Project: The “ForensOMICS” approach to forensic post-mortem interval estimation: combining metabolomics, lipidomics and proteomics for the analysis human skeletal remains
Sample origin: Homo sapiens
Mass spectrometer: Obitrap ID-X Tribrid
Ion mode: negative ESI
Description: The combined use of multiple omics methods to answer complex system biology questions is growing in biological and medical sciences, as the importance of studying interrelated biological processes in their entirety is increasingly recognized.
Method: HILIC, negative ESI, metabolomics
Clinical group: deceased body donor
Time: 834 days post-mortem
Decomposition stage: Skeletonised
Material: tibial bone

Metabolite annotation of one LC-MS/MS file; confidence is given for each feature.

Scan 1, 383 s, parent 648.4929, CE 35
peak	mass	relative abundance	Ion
1	602.4879	100	C36H64N3O4- (loss of CH2O2)
2	648.4932	14	C37H66N3O6- precursor
3	481.4030	13
4	469.4030	7
5	560.4659	6
6	112.0509	5	C4H6N3O-
Annotation: Ion formula C37H66N3O6-; adduct and structure open. Confidence 0.99.

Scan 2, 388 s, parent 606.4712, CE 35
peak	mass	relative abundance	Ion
1	560.4658	100	C35H62NO4- (loss of CH2O2)
2	606.4714	31	C36H64NO6- precursor
3	481.4033	15	C33H53O2- (loss of C3H11NO4)
4	469.4026	12	C32H53O2- (loss of C4H11NO4)
5	100.0398	5	C4H6NO2-
6	453.4063	3
7	542.4558	3
8	158.9738	3
9	189.1967	2
10	460.2917	2
Annotation: Ion formula C36H64NO6-; adduct and structure open. Confidence 0.98.

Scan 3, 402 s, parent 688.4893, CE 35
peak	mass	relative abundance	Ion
1	253.2155	100	C16H29O2-
2	688.4879	96	C37H71NO8P- precursor
3	255.2312	86	C16H31O2-
4	552.3332	14
5	642.3821	10
6	267.2312	8	C17H31O2-
7	462.2829	7
8	241.2157	4
9	196.0367	3
10	140.0107	3
Annotation: Lipid: PE 16:0_16:1 (C37H72NO8P, [M-H]-).

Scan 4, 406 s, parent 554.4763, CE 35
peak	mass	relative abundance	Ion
1	508.4711	100	C32H62NO3- (loss of CH2O2)
2	280.2629	13	C18H34NO-
3	252.2316	9	C16H30NO-
4	237.2209	6	C16H29O-
5	209.1897	5	C14H25O-
6	478.4604	4	C31H60NO2- (loss of C2H4O3)
7	460.4507	4	C31H58NO- (loss of C2H6O4)
8	476.4455	3
9	254.2474	3
10	235.2050	3
Annotation: Ion formula C33H64NO5-; adduct and structure open. Likely class: Sphingolipids. Confidence 1.00.

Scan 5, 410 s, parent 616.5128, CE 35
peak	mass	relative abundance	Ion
1	570.5074	100	C34H68NO5- (loss of CH2O2)
2	480.2948	26
3	570.3447	16
4	225.2210	12	C15H29O-
5	271.2263	12	C16H31O3-
6	314.2682	8	C18H36NO3-
7	255.2316	6	C16H31O2-
8	326.2683	6	C19H36NO3-
9	375.2374	4	C19H35O7-
10	267.2314	4	C17H31O2-
Annotation: Ion formula C35H70NO7-; adduct and structure open. Likely class: Sphingolipids. Confidence 0.99.

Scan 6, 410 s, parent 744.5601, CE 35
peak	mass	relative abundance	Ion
1	698.5541	100	C40H76NO8- (loss of CH2O2)
2	536.5016	27	C34H66NO3-
3	280.2635	8	C18H34NO-
4	466.1308	5
5	113.0235	4	C5H5O3-
6	354.0596	4
7	504.4731	4
8	695.6914	4
9	255.2319	4
10	220.7557	4
Annotation: Ion formula C41H78NO10-; adduct and structure open. Likely class: Sphingolipids. Confidence 0.99.

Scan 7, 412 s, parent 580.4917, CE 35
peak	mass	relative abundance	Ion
1	534.4871	100	C34H64NO3- (loss of CH2O2)
2	280.2632	25	C18H34NO-
3	237.2212	8	C16H29O-
4	235.2054	7	C16H27O-
5	504.4766	6	C33H62NO2- (loss of C2H4O3)
6	254.2477	4	C16H32NO-
7	502.4609	4
8	261.2210	4
9	486.4661	3
10	296.2581	3
Annotation: Ion formula C35H66NO5-; adduct and structure open. Confidence 1.00.

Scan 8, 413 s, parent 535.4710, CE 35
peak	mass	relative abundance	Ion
1	253.2158	100	C16H29O2-
2	535.4716	62	C34H63O4- precursor
3	281.2473	38	C18H33O2-
4	89.0237	28	C3H5O3-
5	299.2576	11	C18H35O3-
6	158.9740	9
7	89.0265	9
8	122.8442	8
9	100.9330	7
10	489.3567	7
Annotation: Ion formula C34H63O4-; adduct and structure open. Likely class: Fatty Acyls. Confidence 0.99.

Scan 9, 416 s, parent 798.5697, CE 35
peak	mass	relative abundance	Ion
1	752.5644	100	C43H78NO9- (loss of CH2O2)
2	572.5020	16	C37H66NO3-
3	322.2731	8	C20H36NO2-
4	112.9848	7
5	673.8823	6
6	542.5336	5	C37H68NO-
7	385.9901	5
8	209.0262	5
9	172.8221	4
10	149.8474	4
Annotation: Ion formula C44H80NO11-; adduct and structure open. Confidence 0.98.

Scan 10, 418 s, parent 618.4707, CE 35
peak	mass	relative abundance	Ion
1	572.4657	100	C36H62NO4- (loss of CH2O2)
2	618.4711	17	C37H64NO6- precursor
3	483.4186	5	C33H55O2- (loss of C4H9NO4)
4	572.3478	4
5	86.0240	4
6	536.4459	4
7	482.2969	3
8	554.4553	3
Annotation: Ion formula C37H64NO6-; adduct and structure open. Confidence 0.96.

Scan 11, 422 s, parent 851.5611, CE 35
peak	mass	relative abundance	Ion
1	851.5604	100	C44H84O13P- precursor
2	297.2777	27	C19H37O2-
3	255.2310	18	C16H31O2-
4	241.0100	11	C6H10O8P-
5	595.3218	6	C28H52O11P-
6	433.2696	4
7	152.9947	3	C3H6O5P-
8	269.2465	1	C17H33O2-
9	222.9996	1	C6H8O7P-
10	297.0349	1
Annotation: [M-H]- of PI 16:0_19:0, C44H85O13P (rule-based lipid annotation).

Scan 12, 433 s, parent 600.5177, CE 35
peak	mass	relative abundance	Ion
1	554.5125	100	C34H68NO4- (loss of CH2O2)
2	298.2736	15	C18H36NO2-
3	267.2313	11	C17H31O2-
4	310.2731	11	C19H36NO2-
5	464.2730	7
6	255.2316	7	C16H31O2-
7	296.2578	6	C18H34NO2-
8	554.3680	6
9	280.2628	5	C18H34NO-
10	254.2476	5	C16H32NO-
Annotation: Ion formula C35H70NO6-; adduct and structure open. Likely class: Sphingolipids. Confidence 1.00.

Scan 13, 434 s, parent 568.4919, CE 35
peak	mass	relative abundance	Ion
1	522.4866	100	C33H64NO3- (loss of CH2O2)
2	280.2628	20	C18H34NO-
3	237.2207	7	C16H29O-
4	223.2051	6	C15H27O-
5	254.2476	4	C16H32NO-
6	492.4777	4	C32H62NO2- (loss of C2H4O3)
7	296.2579	4	C18H34NO2-
8	490.4608	3
9	249.2209	3
10	255.2312	3
Annotation: Ion formula C34H66NO5-; adduct and structure open. Likely class: Sphingolipids. Confidence 1.00.

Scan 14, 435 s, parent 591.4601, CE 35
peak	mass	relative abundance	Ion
1	591.4602	100	C36H63O6- precursor
2	545.4548	52	C35H61O4- (loss of CH2O2)
3	483.4189	14	C33H55O2- (loss of C3H8O4)
4	495.4187	10	C34H55O2- (loss of C2H8O4)
5	156.0038	2
6	298.3355	2
7	122.9331	2
Annotation: Ion formula C36H63O6-; adduct and structure open. Likely class: Prenol lipids. Confidence 1.00.

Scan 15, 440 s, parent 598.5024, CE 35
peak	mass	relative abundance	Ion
1	552.4974	100	C34H66NO4- (loss of CH2O2)
2	225.2210	8	C15H29O-
3	296.2577	6	C18H34NO2-
4	504.4767	5	C33H62NO2- (loss of C2H6O4)
5	271.2262	3
6	266.2472	3
7	253.2160	3
8	312.2524	3
9	237.2210	3
Annotation: Ion formula C35H68NO6-; adduct and structure open. Confidence 1.00.

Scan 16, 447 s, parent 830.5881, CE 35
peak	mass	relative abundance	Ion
1	281.2469	100	C18H33O2-
2	770.5669	80	C43H81NO8P- (loss of C2H4O2)
3	830.5818	3	C45H85NO10P- precursor
Annotation: [M+HCOO]- of PC 18:1_18:1, C44H84NO8P (rule-based lipid annotation). Chain lengths come from the fragments; sn-positions and double-bond positions are open.

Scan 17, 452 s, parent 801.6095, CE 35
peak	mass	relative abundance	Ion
1	741.5881	100	C42H82N2O6P- (loss of C2H4O2)
2	168.0418	14	C4H11NO4P-
3	295.2619	4
4	703.6756	3
5	611.1704	2
6	764.8911	2
7	668.4578	2
8	444.6973	2
9	300.7442	2
Annotation: sphingomyelin; SM 38:2;O2; C43H85N2O6P; [M+HCOO]-. Only the total of carbons and double bonds is known.

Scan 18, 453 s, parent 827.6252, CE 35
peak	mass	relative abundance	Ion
1	767.6035	100	C44H84N2O6P- (loss of C2H4O2)
2	168.0419	10	C4H11NO4P-
3	96.9590	3
4	112.9851	3
5	92.0817	3
6	103.9576	3
7	93.9404	3
8	92.9308	2
Annotation: SM 40:3;O2, C45H87N2O6P, [M+HCOO]-; sphingomyelin by its class-specific fragments.

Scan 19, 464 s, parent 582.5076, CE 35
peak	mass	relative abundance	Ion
1	536.5023	100	C34H66NO3- (loss of CH2O2)
2	280.2630	25	C18H34NO-
3	237.2210	13	C16H29O-
4	254.2478	6	C16H32NO-
5	506.4926	5	C33H64NO2- (loss of C2H4O3)
6	296.2575	5	C18H34NO2-
7	263.2365	4
8	488.4810	3
9	255.2317	2
10	504.4760	2
Annotation: Ion formula C35H68NO5-; adduct and structure open. Likely class: Sphingolipids. Confidence 1.00.

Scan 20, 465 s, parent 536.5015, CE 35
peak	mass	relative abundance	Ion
1	536.5032	100	C34H66NO3- precursor
2	280.2632	52	C18H34NO-
3	237.2211	24	C16H29O-
4	490.1914	15
5	358.0952	13
6	254.2475	10	C16H32NO-
7	296.2577	9	C18H34NO2-
8	488.4810	9	C33H62NO- (loss of CH4O2)
9	506.4933	9	C33H64NO2- (loss of CH2O)
10	225.9989	9
Annotation: C34H67NO3, [M-H]-: Cer 34:1;O2 or an isomer (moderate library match). Sum composition; the individual chains are not resolved. Possibly an in-source product of 19.
